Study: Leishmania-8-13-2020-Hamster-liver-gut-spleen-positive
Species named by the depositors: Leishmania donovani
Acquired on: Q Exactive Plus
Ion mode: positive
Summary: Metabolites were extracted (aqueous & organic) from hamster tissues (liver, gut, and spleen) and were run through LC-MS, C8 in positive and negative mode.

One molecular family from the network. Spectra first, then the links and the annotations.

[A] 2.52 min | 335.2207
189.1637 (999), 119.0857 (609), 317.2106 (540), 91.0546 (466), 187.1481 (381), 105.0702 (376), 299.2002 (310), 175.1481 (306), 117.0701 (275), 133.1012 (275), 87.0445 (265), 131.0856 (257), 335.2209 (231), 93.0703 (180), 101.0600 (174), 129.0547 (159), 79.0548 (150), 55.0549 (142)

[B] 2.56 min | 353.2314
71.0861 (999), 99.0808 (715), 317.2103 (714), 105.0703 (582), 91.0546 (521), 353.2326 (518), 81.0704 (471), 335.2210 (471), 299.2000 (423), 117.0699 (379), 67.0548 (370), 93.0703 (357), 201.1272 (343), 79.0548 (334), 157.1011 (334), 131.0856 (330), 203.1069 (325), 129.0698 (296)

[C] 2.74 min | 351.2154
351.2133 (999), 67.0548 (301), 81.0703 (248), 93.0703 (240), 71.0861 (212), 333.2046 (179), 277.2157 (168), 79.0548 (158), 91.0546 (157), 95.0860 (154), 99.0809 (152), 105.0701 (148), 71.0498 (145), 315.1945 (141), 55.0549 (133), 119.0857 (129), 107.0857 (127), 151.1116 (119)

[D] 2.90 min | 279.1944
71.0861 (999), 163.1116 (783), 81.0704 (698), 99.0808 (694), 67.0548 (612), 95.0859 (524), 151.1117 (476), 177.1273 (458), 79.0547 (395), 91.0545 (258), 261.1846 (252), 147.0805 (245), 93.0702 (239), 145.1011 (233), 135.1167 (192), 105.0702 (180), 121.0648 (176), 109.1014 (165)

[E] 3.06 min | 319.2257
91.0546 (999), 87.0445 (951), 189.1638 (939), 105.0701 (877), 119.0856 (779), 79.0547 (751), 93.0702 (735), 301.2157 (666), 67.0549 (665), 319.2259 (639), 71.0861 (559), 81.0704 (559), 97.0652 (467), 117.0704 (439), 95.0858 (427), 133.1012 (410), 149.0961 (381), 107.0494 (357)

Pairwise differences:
C = E +O2 (31.9897)
C = D +C3H4O2 (72.0210)
B = C +H2 (2.0160)
A = E +O (15.9950)

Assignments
C: Tentative: 4-acetyloxy-8-(3-oxo-2-pent-2-enylcyclopenten-1-yl)octanoic acid (C20H30O5, [M+H]+), CCC=CCC1=C(CCCCC(CCC(=O)O)OC(C)=O)CCC1=O, or a close isomer. Could also be CC1C2=CC(=O)OC2(O)CC2C1C(O)CC1C(C)(CO)CCCC21C.
E: Composition C20H31O3+; not identified further.
D: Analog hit: FA 18:3;O | [M+H]+ | delta -16.0313 | -CH4. Formula C17H26O3, [M+H]+. The formula is firmer than the structure.
B: C20H33O5+; most likely C20H32O5 as [M+H]+. No structure assigned.
A: Composition C20H31O4+; not identified further. Co-elutes with B, which gives this ion as a fragment: possibly formed in the source.
